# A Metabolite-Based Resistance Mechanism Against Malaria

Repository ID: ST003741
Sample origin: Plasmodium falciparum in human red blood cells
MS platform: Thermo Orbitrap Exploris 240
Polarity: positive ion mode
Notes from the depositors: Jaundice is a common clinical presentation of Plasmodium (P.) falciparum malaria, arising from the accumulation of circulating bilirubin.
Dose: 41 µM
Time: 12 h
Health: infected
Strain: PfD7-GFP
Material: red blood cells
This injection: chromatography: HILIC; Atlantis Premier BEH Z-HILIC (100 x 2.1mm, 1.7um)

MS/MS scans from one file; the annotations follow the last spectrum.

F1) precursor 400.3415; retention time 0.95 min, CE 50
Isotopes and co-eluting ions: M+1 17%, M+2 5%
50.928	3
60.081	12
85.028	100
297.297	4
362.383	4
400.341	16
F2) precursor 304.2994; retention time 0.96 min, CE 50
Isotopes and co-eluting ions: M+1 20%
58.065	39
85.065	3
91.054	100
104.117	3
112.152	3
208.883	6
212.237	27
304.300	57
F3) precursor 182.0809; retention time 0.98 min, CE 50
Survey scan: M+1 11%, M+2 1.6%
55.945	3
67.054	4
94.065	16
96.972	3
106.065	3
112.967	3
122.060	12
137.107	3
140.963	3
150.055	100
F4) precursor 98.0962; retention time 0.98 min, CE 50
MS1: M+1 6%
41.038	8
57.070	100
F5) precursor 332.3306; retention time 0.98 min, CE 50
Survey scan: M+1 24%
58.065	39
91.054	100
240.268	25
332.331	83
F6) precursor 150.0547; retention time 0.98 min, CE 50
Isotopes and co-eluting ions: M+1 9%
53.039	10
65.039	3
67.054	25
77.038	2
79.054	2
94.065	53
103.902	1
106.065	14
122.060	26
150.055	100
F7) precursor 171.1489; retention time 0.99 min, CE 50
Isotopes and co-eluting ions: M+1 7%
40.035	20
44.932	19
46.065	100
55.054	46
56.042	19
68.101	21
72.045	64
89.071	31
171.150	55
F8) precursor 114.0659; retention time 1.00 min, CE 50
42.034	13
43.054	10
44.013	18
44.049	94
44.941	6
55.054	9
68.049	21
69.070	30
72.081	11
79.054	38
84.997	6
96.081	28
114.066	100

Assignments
F1 (400.3415): Composition C23H46NO4+; not identified further. Class: Fatty Acyls.
Peaks:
60.081: C3H10N+
85.028: C4H5O2+
400.341: C23H46NO4+ (precursor)
F2 (304.2994): Composition C21H38N+; not identified further. Class: Benzene and substituted derivatives.
Peaks:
58.065: C3H8N+
91.054: C7H7+
212.237: C14H30N+ (C7H8 lost)
304.300: C21H38N+ (precursor)
F3 (182.0809): Composition C9H12NO3+; not identified further.
Peaks:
67.054: C5H7+
94.065: C6H8N+ (C3H4O3 lost)
122.060: C7H8NO+ (C2H4O2 lost)
150.055: C8H8NO2+ (CH4O lost)
F4 (98.0962): Composition C6H12N+; not identified further.
Peaks:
41.038: C3H5+ (C3H7N lost)
57.070: C4H9+ (C2H3N lost)
F5 (332.3306): Composition C23H42N+; not identified further. Class: Benzene and substituted derivatives.
Peaks:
58.065: C3H8N+
91.054: C7H7+
240.268: C16H34N+ (C7H8 lost)
332.331: C23H42N+ (precursor)
F6 (150.0547): Composition C8H8NO2+; not identified further. Class: Pyridines and derivatives.
Peaks:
53.039: C4H5+ (C4H3NO2 lost)
65.039: C5H5+ (C3H3NO2 lost)
67.054: C5H7+ (C3HNO2 lost)
79.054: C6H7+ (C2HNO2 lost)
94.065: C6H8N+ (C2O2 lost)
106.065: C7H8N+ (CO2 lost)
122.060: C7H8NO+ (CO lost)
150.055: C8H8NO2+ (precursor)
F7 (171.1489): Likely formula C9H18N2O ([M+H]+, ion C9H19N2O+). Class: Organic carbonic acids and derivatives.
Peaks:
46.065: C2H8N+
55.054: C4H7+
72.045: C3H6NO+ (C6H13N lost)
89.071: C3H9N2O+ (C6H10 lost)
171.150: C9H19N2O+ (precursor)
Possible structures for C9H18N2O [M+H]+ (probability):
3-Cyclohexyl-1,1-dimethylurea, CN(C)C(=O)NC1CCCCC1: 0.19
none of these: 0.81
F8 (114.0659): Likely formula C4H7N3O ([M+H]+, ion C4H8N3O+).
Peaks:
42.034: C2H4N+ (C2H4N2O lost)
43.054: C3H7+ (CHN3O lost)
44.013: CH2NO+ (C3H6N2 lost)
44.049: C2H6N+ (C2H2N2O lost)
114.066: C4H8N3O+ (precursor)
Possible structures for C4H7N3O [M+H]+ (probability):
Creatinine, CN1CC(=O)NC1=N: 0.48
none of these: 0.52
